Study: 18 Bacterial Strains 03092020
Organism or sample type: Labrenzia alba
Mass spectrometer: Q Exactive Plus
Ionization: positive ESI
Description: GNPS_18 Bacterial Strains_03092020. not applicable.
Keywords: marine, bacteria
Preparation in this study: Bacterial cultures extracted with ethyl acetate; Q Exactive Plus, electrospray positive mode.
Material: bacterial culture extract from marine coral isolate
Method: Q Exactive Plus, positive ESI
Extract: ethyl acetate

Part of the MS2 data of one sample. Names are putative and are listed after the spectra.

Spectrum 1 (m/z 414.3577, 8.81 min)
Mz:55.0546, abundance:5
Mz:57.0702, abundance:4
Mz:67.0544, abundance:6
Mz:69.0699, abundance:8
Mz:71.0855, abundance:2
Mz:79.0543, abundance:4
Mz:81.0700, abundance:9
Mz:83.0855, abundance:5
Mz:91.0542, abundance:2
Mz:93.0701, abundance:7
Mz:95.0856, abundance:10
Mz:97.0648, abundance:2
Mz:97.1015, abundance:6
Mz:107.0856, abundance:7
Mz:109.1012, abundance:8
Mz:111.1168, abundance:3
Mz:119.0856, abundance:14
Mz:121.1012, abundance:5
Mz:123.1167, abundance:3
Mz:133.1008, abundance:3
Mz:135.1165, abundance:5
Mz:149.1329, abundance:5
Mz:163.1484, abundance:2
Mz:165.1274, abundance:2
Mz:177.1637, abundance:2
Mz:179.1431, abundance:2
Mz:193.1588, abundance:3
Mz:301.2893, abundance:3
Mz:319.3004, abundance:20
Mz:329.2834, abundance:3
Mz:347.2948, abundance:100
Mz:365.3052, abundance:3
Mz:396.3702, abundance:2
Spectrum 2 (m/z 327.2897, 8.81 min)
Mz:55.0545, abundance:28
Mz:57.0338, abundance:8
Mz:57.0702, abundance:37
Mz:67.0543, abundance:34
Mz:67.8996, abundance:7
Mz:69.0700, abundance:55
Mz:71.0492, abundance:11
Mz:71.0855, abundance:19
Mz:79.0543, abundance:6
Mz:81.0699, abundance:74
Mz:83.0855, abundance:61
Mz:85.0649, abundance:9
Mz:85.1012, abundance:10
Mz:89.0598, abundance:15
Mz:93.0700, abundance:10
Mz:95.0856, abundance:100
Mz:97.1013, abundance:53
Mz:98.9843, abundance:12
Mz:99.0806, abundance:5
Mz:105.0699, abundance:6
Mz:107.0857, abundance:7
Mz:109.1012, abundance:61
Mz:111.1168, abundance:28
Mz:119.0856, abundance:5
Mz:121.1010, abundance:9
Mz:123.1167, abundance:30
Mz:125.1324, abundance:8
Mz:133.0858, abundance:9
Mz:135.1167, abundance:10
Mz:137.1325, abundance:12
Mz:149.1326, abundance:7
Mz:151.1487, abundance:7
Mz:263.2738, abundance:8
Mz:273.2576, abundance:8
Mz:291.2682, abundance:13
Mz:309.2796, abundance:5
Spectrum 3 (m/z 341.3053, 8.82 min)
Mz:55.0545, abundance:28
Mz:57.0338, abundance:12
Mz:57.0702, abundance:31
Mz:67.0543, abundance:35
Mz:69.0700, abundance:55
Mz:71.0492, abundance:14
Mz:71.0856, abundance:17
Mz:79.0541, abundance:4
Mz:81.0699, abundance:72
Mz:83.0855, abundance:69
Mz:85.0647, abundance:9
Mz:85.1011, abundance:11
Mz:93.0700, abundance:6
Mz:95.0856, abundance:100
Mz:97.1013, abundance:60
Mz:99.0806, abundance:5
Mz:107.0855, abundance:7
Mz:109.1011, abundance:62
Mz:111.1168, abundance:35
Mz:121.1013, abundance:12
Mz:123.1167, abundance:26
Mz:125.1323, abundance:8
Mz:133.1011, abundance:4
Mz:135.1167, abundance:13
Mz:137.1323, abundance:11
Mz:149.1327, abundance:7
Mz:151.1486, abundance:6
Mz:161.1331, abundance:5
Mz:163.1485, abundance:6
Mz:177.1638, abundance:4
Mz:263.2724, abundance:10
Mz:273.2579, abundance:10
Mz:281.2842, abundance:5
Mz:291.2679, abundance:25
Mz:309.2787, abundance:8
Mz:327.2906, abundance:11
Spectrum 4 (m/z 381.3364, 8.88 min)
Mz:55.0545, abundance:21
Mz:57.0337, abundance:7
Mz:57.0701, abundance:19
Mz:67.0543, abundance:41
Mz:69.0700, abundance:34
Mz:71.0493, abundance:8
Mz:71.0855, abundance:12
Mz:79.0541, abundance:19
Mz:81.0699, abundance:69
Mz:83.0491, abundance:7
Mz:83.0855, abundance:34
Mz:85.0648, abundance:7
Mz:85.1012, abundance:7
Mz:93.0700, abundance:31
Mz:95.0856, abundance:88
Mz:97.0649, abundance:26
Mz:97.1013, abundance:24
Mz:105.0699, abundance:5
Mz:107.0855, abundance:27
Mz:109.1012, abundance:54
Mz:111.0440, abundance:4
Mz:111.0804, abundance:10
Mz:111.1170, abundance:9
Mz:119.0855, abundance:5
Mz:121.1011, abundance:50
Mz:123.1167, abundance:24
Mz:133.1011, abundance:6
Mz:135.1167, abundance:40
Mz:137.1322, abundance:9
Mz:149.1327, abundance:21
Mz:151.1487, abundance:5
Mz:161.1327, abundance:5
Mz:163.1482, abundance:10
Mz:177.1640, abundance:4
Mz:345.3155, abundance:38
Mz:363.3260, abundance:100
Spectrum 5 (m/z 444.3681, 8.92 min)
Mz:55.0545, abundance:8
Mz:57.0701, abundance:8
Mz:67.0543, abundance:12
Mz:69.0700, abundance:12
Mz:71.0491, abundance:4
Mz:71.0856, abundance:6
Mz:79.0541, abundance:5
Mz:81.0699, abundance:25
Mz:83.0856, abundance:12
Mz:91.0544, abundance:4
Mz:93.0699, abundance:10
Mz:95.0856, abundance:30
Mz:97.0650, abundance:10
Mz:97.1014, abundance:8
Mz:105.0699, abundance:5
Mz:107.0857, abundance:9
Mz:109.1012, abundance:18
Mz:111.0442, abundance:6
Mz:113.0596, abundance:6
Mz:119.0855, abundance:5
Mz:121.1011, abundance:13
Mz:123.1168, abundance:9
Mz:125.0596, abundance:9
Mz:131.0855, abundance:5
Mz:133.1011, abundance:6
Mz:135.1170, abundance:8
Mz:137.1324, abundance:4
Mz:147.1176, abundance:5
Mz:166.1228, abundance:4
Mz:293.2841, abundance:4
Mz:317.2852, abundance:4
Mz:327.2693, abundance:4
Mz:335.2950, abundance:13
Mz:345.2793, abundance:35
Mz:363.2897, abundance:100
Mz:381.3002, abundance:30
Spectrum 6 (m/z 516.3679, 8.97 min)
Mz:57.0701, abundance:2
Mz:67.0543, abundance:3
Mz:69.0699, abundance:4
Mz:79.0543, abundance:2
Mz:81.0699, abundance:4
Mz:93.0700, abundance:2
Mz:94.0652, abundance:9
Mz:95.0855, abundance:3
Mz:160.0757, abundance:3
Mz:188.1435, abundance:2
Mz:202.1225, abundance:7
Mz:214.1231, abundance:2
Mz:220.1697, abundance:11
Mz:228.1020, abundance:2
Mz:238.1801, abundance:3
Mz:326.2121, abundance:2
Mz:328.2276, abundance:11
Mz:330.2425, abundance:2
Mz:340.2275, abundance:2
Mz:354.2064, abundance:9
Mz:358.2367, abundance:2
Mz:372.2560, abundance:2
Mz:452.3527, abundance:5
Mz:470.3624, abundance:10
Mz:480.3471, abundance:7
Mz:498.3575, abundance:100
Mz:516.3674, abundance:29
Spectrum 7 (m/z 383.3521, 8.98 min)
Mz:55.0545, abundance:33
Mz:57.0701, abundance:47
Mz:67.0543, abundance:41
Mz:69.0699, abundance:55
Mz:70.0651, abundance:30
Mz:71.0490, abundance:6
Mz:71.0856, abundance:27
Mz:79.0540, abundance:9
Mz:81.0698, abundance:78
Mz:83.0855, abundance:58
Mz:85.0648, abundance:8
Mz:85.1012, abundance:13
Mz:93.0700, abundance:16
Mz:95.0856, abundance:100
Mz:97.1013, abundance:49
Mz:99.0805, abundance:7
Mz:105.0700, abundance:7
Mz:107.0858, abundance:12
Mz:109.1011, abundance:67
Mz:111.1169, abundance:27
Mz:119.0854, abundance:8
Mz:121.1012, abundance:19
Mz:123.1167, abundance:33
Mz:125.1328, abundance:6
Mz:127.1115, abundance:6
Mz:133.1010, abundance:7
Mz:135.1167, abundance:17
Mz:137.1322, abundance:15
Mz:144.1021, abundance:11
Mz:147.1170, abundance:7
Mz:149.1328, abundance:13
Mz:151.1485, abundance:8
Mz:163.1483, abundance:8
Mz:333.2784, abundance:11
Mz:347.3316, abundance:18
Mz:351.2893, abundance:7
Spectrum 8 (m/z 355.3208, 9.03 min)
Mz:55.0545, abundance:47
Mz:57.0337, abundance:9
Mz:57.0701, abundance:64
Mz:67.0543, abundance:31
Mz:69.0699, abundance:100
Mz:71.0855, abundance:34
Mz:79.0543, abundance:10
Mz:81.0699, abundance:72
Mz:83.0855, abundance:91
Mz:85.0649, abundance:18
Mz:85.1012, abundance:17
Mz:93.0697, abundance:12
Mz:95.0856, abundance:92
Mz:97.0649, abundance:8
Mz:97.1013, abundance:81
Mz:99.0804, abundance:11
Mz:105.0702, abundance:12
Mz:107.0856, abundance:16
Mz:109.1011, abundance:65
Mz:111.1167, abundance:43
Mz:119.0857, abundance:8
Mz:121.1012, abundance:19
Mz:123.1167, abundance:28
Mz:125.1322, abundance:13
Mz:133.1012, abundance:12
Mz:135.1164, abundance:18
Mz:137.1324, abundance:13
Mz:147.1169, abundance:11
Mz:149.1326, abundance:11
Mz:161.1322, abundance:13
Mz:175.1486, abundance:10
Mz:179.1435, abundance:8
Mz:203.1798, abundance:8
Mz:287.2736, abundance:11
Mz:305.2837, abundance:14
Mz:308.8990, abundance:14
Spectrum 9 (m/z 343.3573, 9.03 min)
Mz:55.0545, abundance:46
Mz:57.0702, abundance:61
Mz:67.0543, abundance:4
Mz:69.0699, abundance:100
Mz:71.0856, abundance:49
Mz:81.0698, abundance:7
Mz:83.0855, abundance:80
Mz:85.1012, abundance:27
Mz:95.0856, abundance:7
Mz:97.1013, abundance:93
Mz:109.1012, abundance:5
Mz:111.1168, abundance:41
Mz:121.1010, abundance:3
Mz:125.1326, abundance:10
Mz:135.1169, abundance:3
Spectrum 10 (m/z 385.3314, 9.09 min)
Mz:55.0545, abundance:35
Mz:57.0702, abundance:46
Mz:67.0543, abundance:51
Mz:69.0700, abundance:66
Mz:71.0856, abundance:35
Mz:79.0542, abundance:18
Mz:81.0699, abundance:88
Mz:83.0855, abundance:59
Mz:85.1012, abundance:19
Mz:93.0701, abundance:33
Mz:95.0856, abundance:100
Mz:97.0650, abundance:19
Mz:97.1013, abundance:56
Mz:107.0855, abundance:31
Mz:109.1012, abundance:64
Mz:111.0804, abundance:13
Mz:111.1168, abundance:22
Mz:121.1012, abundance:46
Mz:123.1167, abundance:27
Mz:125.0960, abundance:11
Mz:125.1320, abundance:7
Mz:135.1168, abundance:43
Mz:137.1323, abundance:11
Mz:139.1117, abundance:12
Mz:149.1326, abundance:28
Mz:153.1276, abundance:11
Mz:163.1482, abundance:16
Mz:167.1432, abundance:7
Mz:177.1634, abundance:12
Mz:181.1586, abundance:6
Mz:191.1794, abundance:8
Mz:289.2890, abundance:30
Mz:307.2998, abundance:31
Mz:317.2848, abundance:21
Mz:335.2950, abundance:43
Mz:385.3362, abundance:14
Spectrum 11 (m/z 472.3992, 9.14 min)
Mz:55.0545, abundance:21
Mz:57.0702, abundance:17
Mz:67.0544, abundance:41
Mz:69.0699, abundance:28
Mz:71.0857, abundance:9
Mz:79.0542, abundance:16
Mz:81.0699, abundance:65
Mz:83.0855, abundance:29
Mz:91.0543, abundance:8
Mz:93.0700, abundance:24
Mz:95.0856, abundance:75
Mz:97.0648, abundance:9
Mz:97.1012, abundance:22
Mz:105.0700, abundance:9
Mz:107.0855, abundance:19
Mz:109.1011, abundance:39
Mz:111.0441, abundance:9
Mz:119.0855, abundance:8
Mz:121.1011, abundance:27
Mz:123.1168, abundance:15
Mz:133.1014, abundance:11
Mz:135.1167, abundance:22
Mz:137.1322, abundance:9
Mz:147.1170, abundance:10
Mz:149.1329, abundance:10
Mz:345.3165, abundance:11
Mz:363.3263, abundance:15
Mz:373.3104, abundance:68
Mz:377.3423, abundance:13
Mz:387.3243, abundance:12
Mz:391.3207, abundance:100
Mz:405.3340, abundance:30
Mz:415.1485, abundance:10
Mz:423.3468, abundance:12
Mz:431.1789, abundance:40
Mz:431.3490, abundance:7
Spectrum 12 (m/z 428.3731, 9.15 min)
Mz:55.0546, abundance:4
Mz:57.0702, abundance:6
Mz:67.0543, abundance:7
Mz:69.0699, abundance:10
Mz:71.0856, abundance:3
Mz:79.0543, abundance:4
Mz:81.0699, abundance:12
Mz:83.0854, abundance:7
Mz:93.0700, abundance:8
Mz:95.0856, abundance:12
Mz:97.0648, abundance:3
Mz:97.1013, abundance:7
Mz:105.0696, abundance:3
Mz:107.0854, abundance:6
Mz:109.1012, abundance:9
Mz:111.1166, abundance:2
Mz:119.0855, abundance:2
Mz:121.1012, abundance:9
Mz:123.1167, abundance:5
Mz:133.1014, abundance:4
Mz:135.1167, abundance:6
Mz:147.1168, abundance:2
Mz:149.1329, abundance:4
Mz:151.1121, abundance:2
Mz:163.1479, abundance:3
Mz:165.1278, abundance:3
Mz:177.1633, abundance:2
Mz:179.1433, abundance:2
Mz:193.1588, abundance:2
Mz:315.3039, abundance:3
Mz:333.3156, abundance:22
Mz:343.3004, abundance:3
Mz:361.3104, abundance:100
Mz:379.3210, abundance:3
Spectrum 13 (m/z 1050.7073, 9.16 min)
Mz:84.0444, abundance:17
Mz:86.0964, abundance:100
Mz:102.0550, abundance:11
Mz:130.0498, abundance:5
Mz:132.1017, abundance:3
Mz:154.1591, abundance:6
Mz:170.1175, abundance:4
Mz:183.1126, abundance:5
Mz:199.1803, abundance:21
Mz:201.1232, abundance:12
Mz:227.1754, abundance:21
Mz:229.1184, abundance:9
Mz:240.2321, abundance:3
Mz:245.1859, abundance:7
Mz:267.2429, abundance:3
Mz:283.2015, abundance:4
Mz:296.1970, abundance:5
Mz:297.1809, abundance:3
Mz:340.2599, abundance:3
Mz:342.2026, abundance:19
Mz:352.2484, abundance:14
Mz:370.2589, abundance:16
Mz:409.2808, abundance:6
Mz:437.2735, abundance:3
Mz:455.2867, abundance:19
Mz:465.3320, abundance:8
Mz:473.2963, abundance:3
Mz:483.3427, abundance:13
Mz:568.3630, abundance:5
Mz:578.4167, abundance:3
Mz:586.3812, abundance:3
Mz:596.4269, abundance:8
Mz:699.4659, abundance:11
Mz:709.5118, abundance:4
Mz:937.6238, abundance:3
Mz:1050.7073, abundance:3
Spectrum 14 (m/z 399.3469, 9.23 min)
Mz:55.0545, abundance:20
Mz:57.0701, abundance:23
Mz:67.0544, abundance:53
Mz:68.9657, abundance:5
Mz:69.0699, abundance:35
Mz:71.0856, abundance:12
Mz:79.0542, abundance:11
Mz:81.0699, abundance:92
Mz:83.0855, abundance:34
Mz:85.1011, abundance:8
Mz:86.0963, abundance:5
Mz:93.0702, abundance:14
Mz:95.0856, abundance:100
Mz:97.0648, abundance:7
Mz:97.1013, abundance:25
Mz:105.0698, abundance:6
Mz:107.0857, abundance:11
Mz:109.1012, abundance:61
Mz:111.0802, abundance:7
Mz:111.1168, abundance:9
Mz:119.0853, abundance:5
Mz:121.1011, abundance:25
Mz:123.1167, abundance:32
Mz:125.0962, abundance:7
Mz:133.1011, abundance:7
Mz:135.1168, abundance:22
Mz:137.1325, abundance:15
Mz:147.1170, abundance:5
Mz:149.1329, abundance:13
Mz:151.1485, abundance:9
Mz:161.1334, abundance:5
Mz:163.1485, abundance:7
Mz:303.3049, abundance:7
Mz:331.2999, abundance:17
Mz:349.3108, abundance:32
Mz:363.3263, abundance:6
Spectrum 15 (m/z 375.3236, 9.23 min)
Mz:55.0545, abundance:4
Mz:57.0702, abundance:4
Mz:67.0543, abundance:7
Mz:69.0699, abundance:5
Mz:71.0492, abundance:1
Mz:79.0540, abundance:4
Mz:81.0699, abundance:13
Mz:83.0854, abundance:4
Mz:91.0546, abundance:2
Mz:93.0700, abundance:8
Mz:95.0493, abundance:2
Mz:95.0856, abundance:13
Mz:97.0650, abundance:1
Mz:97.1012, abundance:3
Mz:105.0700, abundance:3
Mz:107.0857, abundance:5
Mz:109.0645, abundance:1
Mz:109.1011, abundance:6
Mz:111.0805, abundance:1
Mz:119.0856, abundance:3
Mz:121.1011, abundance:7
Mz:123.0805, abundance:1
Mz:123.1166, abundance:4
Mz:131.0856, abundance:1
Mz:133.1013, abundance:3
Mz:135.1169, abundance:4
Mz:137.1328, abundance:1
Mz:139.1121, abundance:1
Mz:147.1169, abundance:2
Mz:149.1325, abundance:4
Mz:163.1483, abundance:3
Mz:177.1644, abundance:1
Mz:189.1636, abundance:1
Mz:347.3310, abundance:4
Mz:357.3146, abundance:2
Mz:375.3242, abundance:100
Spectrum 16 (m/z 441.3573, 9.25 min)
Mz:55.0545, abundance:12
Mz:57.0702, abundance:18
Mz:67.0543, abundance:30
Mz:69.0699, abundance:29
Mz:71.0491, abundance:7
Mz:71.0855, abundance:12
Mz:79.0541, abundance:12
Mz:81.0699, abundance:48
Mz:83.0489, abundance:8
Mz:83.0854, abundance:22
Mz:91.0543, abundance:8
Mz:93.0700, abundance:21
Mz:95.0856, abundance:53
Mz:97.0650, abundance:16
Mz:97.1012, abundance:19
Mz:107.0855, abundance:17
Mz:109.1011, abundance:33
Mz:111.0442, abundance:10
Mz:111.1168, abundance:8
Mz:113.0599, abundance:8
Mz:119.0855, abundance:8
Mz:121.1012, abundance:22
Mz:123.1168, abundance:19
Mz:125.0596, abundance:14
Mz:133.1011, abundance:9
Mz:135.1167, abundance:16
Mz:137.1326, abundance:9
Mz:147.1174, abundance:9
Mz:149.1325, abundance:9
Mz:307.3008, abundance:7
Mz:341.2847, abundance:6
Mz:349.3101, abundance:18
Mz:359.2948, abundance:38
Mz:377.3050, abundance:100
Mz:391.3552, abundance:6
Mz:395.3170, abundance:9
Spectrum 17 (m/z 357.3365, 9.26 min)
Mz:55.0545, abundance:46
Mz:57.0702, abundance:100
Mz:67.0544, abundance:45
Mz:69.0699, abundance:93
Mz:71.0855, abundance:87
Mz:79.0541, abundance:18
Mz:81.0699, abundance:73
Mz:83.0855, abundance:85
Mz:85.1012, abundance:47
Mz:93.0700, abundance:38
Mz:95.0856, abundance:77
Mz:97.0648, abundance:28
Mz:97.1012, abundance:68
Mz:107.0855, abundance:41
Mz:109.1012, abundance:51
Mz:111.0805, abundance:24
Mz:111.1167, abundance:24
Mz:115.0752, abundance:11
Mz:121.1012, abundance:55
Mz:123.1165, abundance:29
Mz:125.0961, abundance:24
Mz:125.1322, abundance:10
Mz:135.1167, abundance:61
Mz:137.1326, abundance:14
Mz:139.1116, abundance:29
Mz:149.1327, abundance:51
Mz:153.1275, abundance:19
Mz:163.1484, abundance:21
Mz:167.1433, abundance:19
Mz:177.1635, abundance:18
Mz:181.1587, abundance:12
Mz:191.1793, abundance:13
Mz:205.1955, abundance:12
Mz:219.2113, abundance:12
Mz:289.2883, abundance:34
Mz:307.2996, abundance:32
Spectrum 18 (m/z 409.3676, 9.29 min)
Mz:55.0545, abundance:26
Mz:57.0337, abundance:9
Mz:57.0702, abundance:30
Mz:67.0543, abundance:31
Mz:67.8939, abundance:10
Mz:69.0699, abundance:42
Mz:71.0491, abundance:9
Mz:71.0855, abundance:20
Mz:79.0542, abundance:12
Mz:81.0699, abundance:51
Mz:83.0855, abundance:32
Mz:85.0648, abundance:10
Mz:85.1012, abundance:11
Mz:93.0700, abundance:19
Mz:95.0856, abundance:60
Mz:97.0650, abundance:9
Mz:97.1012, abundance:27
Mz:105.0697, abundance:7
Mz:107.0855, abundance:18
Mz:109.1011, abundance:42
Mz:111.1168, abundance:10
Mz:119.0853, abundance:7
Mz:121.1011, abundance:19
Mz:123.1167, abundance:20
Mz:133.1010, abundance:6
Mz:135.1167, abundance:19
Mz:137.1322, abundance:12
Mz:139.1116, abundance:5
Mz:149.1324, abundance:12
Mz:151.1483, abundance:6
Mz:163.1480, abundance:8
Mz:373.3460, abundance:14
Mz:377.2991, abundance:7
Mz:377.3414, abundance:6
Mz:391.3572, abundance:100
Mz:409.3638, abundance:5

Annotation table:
1 (414.3577): Composition C24H48NO4+; not identified further. Confidence 1.00.
Peak assignments: 347.2948 C23H39O2+; 319.3004 C22H39O+; 149.1329 C11H17+; 135.1165 C10H15+; 119.0856 C9H11+; 109.1012 C8H13+; 107.0856 C8H11+; 97.1015 C7H13+; 95.0856 C7H11+; 93.0701 C7H9+; 83.0855 C6H11+; 81.0700 C6H9+; 69.0699 C5H9+; 67.0544 C5H7+; 57.0702 C4H9+; 55.0546 C4H7+
2 (327.2897): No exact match. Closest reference: MG 18:1 ([M+H-H2O]+ 339.2894), shifted by -12.0000 (-C). That gives C20H39O3+. Treat the relationship as a lead only.
Peak assignments: 309.2796 C20H37O2+; 151.1487 C11H19+; 149.1326 C11H17+; 137.1325 C10H17+; 135.1167 C10H15+; 125.1324 C9H17+; 123.1167 C9H15+; 111.1168 C8H15+; 109.1012 C8H13+; 107.0857 C8H11+; 105.0699 C8H9+; 99.0806 C6H11O+; 97.1013 C7H13+; 95.0856 C7H11+; 93.0700 C7H9+; 85.1012 C6H13+; 85.0649 C5H9O+; 83.0855 C6H11+; 81.0699 C6H9+; 79.0543 C6H7+; 71.0855 C5H11+; 71.0492 C4H7O+; 69.0700 C5H9+; 67.0543 C5H7+; 57.0702 C4H9+; 57.0338 C3H5O+; 55.0545 C4H7+
3 (341.3053): Composition C21H41O3+; not identified further.
Peak assignments: 327.2906 C20H39O3+; 309.2787 C20H37O2+; 291.2679 C20H35O+; 281.2842 C19H37O+; 273.2579 C20H33+; 263.2724 C19H35+; 177.1638 C13H21+; 163.1485 C12H19+; 161.1331 C12H17+; 151.1486 C11H19+; 149.1327 C11H17+; 137.1323 C10H17+; 135.1167 C10H15+; 133.1011 C10H13+; 125.1323 C9H17+; 123.1167 C9H15+; 111.1168 C8H15+; 109.1011 C8H13+; 107.0855 C8H11+; 99.0806 C6H11O+; 97.1013 C7H13+; 95.0856 C7H11+; 93.0700 C7H9+; 85.1011 C6H13+; 85.0647 C5H9O+; 83.0855 C6H11+; 81.0699 C6H9+; 79.0541 C6H7+; 71.0856 C5H11+; 71.0492 C4H7O+; 69.0700 C5H9+; 67.0543 C5H7+; 57.0702 C4H9+; 57.0338 C3H5O+; 55.0545 C4H7+
4 (381.3364): Level 3: related to FA 18:2;O, with +C6H12 (+84.0939 Da). So [M+H]+ of C24H44O3. Likely change: C6H12 more (longer chain). The scaffold is a hypothesis.
Peak assignments: 363.3260 C24H43O2+; 345.3155 C24H41O+; 177.1640 C13H21+; 163.1482 C12H19+; 161.1327 C12H17+; 151.1487 C11H19+; 149.1327 C11H17+; 137.1322 C10H17+; 135.1167 C10H15+; 133.1011 C10H13+; 123.1167 C9H15+; 119.0855 C9H11+; 111.1170 C8H15+; 111.0804 C7H11O+; 109.1012 C8H13+; 107.0855 C8H11+; 105.0699 C8H9+; 97.1013 C7H13+; 97.0649 C6H9O+; 95.0856 C7H11+; 93.0700 C7H9+; 85.1012 C6H13+; 85.0648 C5H9O+; 83.0855 C6H11+; 83.0491 C5H7O+; 81.0699 C6H9+; 79.0541 C6H7+; 71.0855 C5H11+; 71.0493 C4H7O+; 69.0700 C5H9+; 67.0543 C5H7+; 57.0701 C4H9+; 55.0545 C4H7+
5 (444.3681): Composition C25H50NO5+; not identified further.
Peak assignments: 381.3002 C23H41O4+; 363.2897 C23H39O3+; 345.2793 C23H37O2+; 335.2950 C22H39O2+; 327.2693 C23H35O+; 317.2852 C22H37O+; 293.2841 C20H37O+; 166.1228 C10H16NO+; 147.1176 C11H15+; 137.1324 C10H17+; 135.1170 C10H15+; 133.1011 C10H13+; 131.0855 C10H11+; 125.0596 C7H9O2+; 123.1168 C9H15+; 119.0855 C9H11+; 113.0596 C6H9O2+; 111.0442 C6H7O2+; 109.1012 C8H13+; 107.0857 C8H11+; 105.0699 C8H9+; 97.1014 C7H13+; 97.0650 C6H9O+; 95.0856 C7H11+; 93.0699 C7H9+; 91.0544 C7H7+; 83.0856 C6H11+; 81.0699 C6H9+; 79.0541 C6H7+; 71.0856 C5H11+; 69.0700 C5H9+; 67.0543 C5H7+; 57.0701 C4H9+; 55.0545 C4H7+
6 (516.3679): Composition C31H50NO5+; not identified further. Confidence 0.95.
Peak assignments: 516.3674 C31H50NO5+ precursor; 498.3575 C31H48NO4+; 480.3471 C31H46NO3+; 470.3624 C30H48NO3+; 452.3527 C30H46NO2+; 328.2276 C21H30NO2+; 220.1697 C14H22NO+; 202.1225 C13H16NO+; 94.0652 C6H8N+; 69.0699 C5H9+
7 (383.3521): Formula only (level 4): ion C24H47O3+; adduct uncertain.
Peak assignments: 347.3316 C24H43O+; 163.1483 C12H19+; 151.1485 C11H19+; 149.1328 C11H17+; 147.1170 C11H15+; 137.1322 C10H17+; 135.1167 C10H15+; 133.1010 C10H13+; 127.1115 C8H15O+; 125.1328 C9H17+; 123.1167 C9H15+; 119.0854 C9H11+; 111.1169 C8H15+; 109.1011 C8H13+; 107.0858 C8H11+; 105.0700 C8H9+; 99.0805 C6H11O+; 97.1013 C7H13+; 95.0856 C7H11+; 93.0700 C7H9+; 85.1012 C6H13+; 85.0648 C5H9O+; 83.0855 C6H11+; 81.0698 C6H9+; 79.0540 C6H7+; 71.0856 C5H11+; 71.0490 C4H7O+; 69.0699 C5H9+; 67.0543 C5H7+; 57.0701 C4H9+; 55.0545 C4H7+
8 (355.3208): Composition C22H43O3+; not identified further.
Peak assignments: 305.2837 C21H37O+; 287.2736 C21H35+; 179.1435 C12H19O+; 175.1486 C13H19+; 161.1322 C12H17+; 149.1326 C11H17+; 147.1169 C11H15+; 137.1324 C10H17+; 135.1164 C10H15+; 133.1012 C10H13+; 125.1322 C9H17+; 123.1167 C9H15+; 119.0857 C9H11+; 111.1167 C8H15+; 109.1011 C8H13+; 107.0856 C8H11+; 105.0702 C8H9+; 99.0804 C6H11O+; 97.1013 C7H13+; 97.0649 C6H9O+; 95.0856 C7H11+; 93.0697 C7H9+; 85.1012 C6H13+; 85.0649 C5H9O+; 83.0855 C6H11+; 81.0699 C6H9+; 79.0543 C6H7+; 71.0855 C5H11+; 69.0699 C5H9+; 67.0543 C5H7+; 57.0701 C4H9+; 57.0337 C3H5O+; 55.0545 C4H7+
9 (343.3573): C22H47O2+; most likely C22H46O2 as [M+H]+. No structure assigned. Class: Fatty Acyls.
Peak assignments: 125.1326 C9H17+; 111.1168 C8H15+; 109.1012 C8H13+; 97.1013 C7H13+; 95.0856 C7H11+; 85.1012 C6H13+; 83.0855 C6H11+; 81.0698 C6H9+; 71.0856 C5H11+; 69.0699 C5H9+; 57.0702 C4H9+; 55.0545 C4H7+
Possible structures for C22H46O2 [M+H]+ (probability): 1,22-Docosanediol, OCCCCCCCCCCCCCCCCCCCCCCO, p=0.06; docosane-1,13-diol, CCCCCCCCCC(O)CCCCCCCCCCCCO, p=0.05; CC(O)CCCCCCCCCCCCCCCCCCCCO (in silico), p=0.03; CCCCCCCCCCC(O)CCCCCCCCCCCO (in silico), p=0.03; something else, p=0.83
10 (385.3314): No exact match. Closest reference: Methyl 12-hydroxyoctadecanoate, CCCCCCC(O)CCCCCCCCCCC(=O)OC ([M+H]+ 315.2894), shifted by +70.0419 (+C4H6O). Likely C23H44O4, observed as [M+H]+.
Peak assignments: 335.2950 C22H39O2+; 317.2848 C22H37O+; 191.1794 C14H23+; 181.1586 C12H21O+; 177.1634 C13H21+; 167.1432 C11H19O+; 163.1482 C12H19+; 153.1276 C10H17O+; 149.1326 C11H17+; 139.1117 C9H15O+; 137.1323 C10H17+; 135.1168 C10H15+; 125.1320 C9H17+; 125.0960 C8H13O+; 123.1167 C9H15+; 111.1168 C8H15+; 111.0804 C7H11O+; 109.1012 C8H13+; 107.0855 C8H11+; 97.1013 C7H13+; 97.0650 C6H9O+; 95.0856 C7H11+; 93.0701 C7H9+; 85.1012 C6H13+; 83.0855 C6H11+; 81.0699 C6H9+; 79.0542 C6H7+; 71.0856 C5H11+; 69.0700 C5H9+; 67.0543 C5H7+; 57.0702 C4H9+; 55.0545 C4H7+
11 (472.3992): C27H54NO5+; most likely C27H50O5 as [M+NH4]+. No structure assigned.
Peak assignments: 423.3468 C26H47O4+; 391.3207 C25H43O3+; 387.3243 C26H43O2+; 377.3423 C25H45O2+; 373.3104 C25H41O2+; 363.3263 C24H43O2+; 345.3165 C24H41O+; 149.1329 C11H17+; 147.1170 C11H15+; 137.1322 C10H17+; 135.1167 C10H15+; 133.1014 C10H13+; 123.1168 C9H15+; 119.0855 C9H11+; 111.0441 C6H7O2+; 109.1011 C8H13+; 107.0855 C8H11+; 105.0700 C8H9+; 97.1012 C7H13+; 97.0648 C6H9O+; 95.0856 C7H11+; 93.0700 C7H9+; 91.0543 C7H7+; 83.0855 C6H11+; 81.0699 C6H9+; 79.0542 C6H7+; 71.0857 C5H11+; 69.0699 C5H9+; 67.0544 C5H7+; 57.0702 C4H9+; 55.0545 C4H7+
12 (428.3731): Composition C25H50NO4+; not identified further. Confidence 1.00.
Peak assignments: 361.3104 C24H41O2+; 333.3156 C23H41O+; 135.1167 C10H15+; 123.1167 C9H15+; 109.1012 C8H13+; 107.0854 C8H11+; 97.1013 C7H13+; 95.0856 C7H11+; 93.0700 C7H9+; 83.0854 C6H11+; 81.0699 C6H9+; 69.0699 C5H9+; 67.0543 C5H7+; 57.0702 C4H9+; 55.0546 C4H7+
13 (1050.7073): C54H96N7O13+; most likely C54H95N7O13 as [M+H]+. No structure assigned.
Peak assignments: 1050.7073 C54H96N7O13+ precursor; 296.1970 C15H26N3O3+; 283.2015 C15H27N2O3+; 245.1859 C12H25N2O3+; 229.1184 C10H17N2O4+; 227.1754 C12H23N2O2+; 201.1232 C9H17N2O3+; 199.1803 C11H23N2O+; 183.1126 C9H15N2O2+; 170.1175 C9H16NO2+; 154.1591 C10H20N+; 130.0498 C5H8NO3+; 102.0550 C4H8NO2+; 86.0964 C5H12N+; 84.0444 C4H6NO+
Possible structures for C54H95N7O13 [M+H]+ (probability): CC(C)CCCCCCCCCC1CC(=O)NC(CCC(=O)O)C(=O)NC(CC(C)C)C(=O)NC(CC(C)C)C(=O)NC(CC(C)C)C(=O)NC(CC(=O)O)C(=O)NC(CC(C)C)C(=O)NC(CC(C)C)C(=O)O1 (in silico), p=0.19; [Ile4,7]Surfactin, CCCCCCCCCCCCC1CC(=O)NC(CCC(=O)O)C(=O)NC(CC(C)C)C(=O)NC(CC(C)C)C(=O)NC(C(C)CC)C(=O)NC(CC(=O)O)C(=O)NC(CC(C)C)C(=O)NC(C(C)CC)C(=O)O1, p=0.03; something else, p=0.78
14 (399.3469): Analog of MG 24:1; mass difference -42.0470, -C3H6. That gives C24H46O4 ([M+H]+). Most simply C3H6 fewer (shorter chain), position undetermined. The link is tentative.
Peak assignments: 163.1485 C12H19+; 161.1334 C12H17+; 151.1485 C11H19+; 149.1329 C11H17+; 147.1170 C11H15+; 137.1325 C10H17+; 135.1168 C10H15+; 133.1011 C10H13+; 125.0962 C8H13O+; 123.1167 C9H15+; 119.0853 C9H11+; 111.1168 C8H15+; 111.0802 C7H11O+; 109.1012 C8H13+; 107.0857 C8H11+; 105.0698 C8H9+; 97.1013 C7H13+; 97.0648 C6H9O+; 95.0856 C7H11+; 93.0702 C7H9+; 85.1011 C6H13+; 83.0855 C6H11+; 81.0699 C6H9+; 79.0542 C6H7+; 71.0856 C5H11+; 69.0699 C5H9+; 67.0544 C5H7+; 57.0701 C4H9+; 55.0545 C4H7+
15 (375.3236): Composition C25H43O2+; not identified further. Confidence 1.00.
Peak assignments: 375.3242 C25H43O2+ precursor; 357.3146 C25H41O+; 347.3310 C24H43O+; 189.1636 C14H21+; 177.1644 C13H21+; 163.1483 C12H19+; 149.1325 C11H17+; 147.1169 C11H15+; 139.1121 C9H15O+; 137.1328 C10H17+; 135.1169 C10H15+; 133.1013 C10H13+; 131.0856 C10H11+; 123.1166 C9H15+; 123.0805 C8H11O+; 119.0856 C9H11+; 111.0805 C7H11O+; 109.1011 C8H13+; 109.0645 C7H9O+; 107.0857 C8H11+; 105.0700 C8H9+; 97.1012 C7H13+; 97.0650 C6H9O+; 95.0856 C7H11+; 95.0493 C6H7O+; 93.0700 C7H9+; 91.0546 C7H7+; 83.0854 C6H11+; 81.0699 C6H9+; 79.0540 C6H7+; 71.0492 C4H7O+; 69.0699 C5H9+; 67.0543 C5H7+; 57.0702 C4H9+; 55.0545 C4H7+
16 (441.3573): C26H49O5+; most likely C26H48O5 as [M+H]+. No structure assigned.
Peak assignments: 395.3170 C24H43O4+; 377.3050 C24H41O3+; 359.2948 C24H39O2+; 349.3101 C23H41O2+; 341.2847 C24H37O+; 307.3008 C21H39O+; 149.1325 C11H17+; 147.1174 C11H15+; 137.1326 C10H17+; 135.1167 C10H15+; 133.1011 C10H13+; 125.0596 C7H9O2+; 123.1168 C9H15+; 119.0855 C9H11+; 113.0599 C6H9O2+; 111.1168 C8H15+; 111.0442 C6H7O2+; 109.1011 C8H13+; 107.0855 C8H11+; 97.1012 C7H13+; 97.0650 C6H9O+; 95.0856 C7H11+; 93.0700 C7H9+; 91.0543 C7H7+; 83.0854 C6H11+; 83.0489 C5H7O+; 81.0699 C6H9+; 79.0541 C6H7+; 71.0855 C5H11+; 71.0491 C4H7O+; 69.0699 C5H9+; 67.0543 C5H7+; 57.0702 C4H9+; 55.0545 C4H7+
17 (357.3365): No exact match. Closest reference: Methyl 12-hydroxyoctadecanoate, CCCCCCC(O)CCCCCCCCCCC(=O)OC ([M+H]+ 315.2894), shifted by +42.0470 (+C3H6). Formula C22H44O3, [M+H]+. Most simply C3H6 more (longer chain), position undetermined.
Peak assignments: 307.2996 C21H39O+; 289.2883 C21H37+; 191.1793 C14H23+; 181.1587 C12H21O+; 177.1635 C13H21+; 167.1433 C11H19O+; 163.1484 C12H19+; 153.1275 C10H17O+; 149.1327 C11H17+; 139.1116 C9H15O+; 137.1326 C10H17+; 135.1167 C10H15+; 125.1322 C9H17+; 125.0961 C8H13O+; 123.1165 C9H15+; 115.0752 C6H11O2+; 111.1167 C8H15+; 111.0805 C7H11O+; 109.1012 C8H13+; 107.0855 C8H11+; 97.1012 C7H13+; 97.0648 C6H9O+; 95.0856 C7H11+; 93.0700 C7H9+; 85.1012 C6H13+; 83.0855 C6H11+; 81.0699 C6H9+; 79.0541 C6H7+; 71.0855 C5H11+; 69.0699 C5H9+; 67.0544 C5H7+; 57.0702 C4H9+; 55.0545 C4H7+
18 (409.3676): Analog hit: FA 22:1 | [M+H]+ | delta +70.0419 | +C4H6O. Likely C26H48O3, observed as [M+H]+. The link is tentative.
Peak assignments: 409.3638 C26H49O3+ precursor; 391.3572 C26H47O2+; 373.3460 C26H45O+; 163.1480 C12H19+; 151.1483 C11H19+; 149.1324 C11H17+; 139.1116 C9H15O+; 137.1322 C10H17+; 135.1167 C10H15+; 123.1167 C9H15+; 111.1168 C8H15+; 109.1011 C8H13+; 107.0855 C8H11+; 97.1012 C7H13+; 97.0650 C6H9O+; 95.0856 C7H11+; 93.0700 C7H9+; 85.1012 C6H13+; 85.0648 C5H9O+; 83.0855 C6H11+; 81.0699 C6H9+; 79.0542 C6H7+; 71.0855 C5H11+; 71.0491 C4H7O+; 69.0699 C5H9+; 67.0543 C5H7+; 57.0702 C4H9+; 57.0337 C3H5O+; 55.0545 C4H7+
